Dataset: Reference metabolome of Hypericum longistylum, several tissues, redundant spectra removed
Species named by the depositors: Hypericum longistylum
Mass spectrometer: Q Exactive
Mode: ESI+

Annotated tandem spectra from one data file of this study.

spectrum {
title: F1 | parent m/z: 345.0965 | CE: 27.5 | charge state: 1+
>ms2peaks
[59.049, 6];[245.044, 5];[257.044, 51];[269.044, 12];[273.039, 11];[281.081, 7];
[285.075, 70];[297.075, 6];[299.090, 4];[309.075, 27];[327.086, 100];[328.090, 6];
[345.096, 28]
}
Likely formula C18H16O7 ([M+H]+, ion C18H17O7+). Likely class: Benzopyrans. Estimated probability 0.99.
Peak assignments: 59.049 = C3H7O+; 245.044 = C13H9O5+; 257.044 = C14H9O5+ loss of C4H8O2; 269.044 = C15H9O5+ loss of C3H8O2; 273.039 = C14H9O6+ loss of C4H8O; 281.081 = C17H13O4+ loss of CH2O2 + H2O; 285.075 = C16H13O5+ loss of C2H4O2; 297.075 = C17H13O5+ loss of CH4O2; 309.075 = C18H13O5+ loss of 2 H2O; 327.086 = C18H15O6+ loss of H2O; 345.096 = C18H17O7+ precursor

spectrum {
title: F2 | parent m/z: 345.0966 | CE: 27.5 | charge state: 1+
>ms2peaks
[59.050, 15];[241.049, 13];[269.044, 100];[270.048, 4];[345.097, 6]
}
Likely formula C18H16O7 ([M+H]+, ion C18H17O7+). Likely class: Benzopyrans. Estimated probability 0.96.
Peak assignments: 59.050 = C3H7O+; 241.049 = C14H9O4+; 269.044 = C15H9O5+ loss of C3H8O2; 345.097 = C18H17O7+ precursor
Ranked candidates for C18H16O7 [M+H]+: CC(C)(O)C1Oc2ccc3oc4cc(O)cc(O)c4c(=O)c3c2C1O (in silico) (12%); CC1(C)Oc2cc(O)c3c(=O)c4ccc(O)cc4oc3c2C(O)C1O (3%); CC(C)(O)C1Oc2cc3oc4ccc(O)cc4c(=O)c3c(O)c2C1O (in silico) (3%); not listed (82%)

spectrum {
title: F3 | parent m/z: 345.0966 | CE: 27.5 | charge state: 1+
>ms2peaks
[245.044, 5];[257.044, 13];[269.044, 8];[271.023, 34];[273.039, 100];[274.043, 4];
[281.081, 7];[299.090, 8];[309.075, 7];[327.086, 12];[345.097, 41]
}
Likely formula C18H16O7 ([M+H]+, ion C18H17O7+). Likely class: Benzopyrans. Estimated probability 0.94.
Peak assignments: 245.044 = C13H9O5+; 257.044 = C14H9O5+ loss of C4H8O2; 269.044 = C15H9O5+ loss of C3H8O2; 273.039 = C14H9O6+ loss of C4H8O; 281.081 = C17H13O4+ loss of CH2O2 + H2O; 309.075 = C18H13O5+ loss of 2 H2O; 327.086 = C18H15O6+ loss of H2O; 345.097 = C18H17O7+ precursor
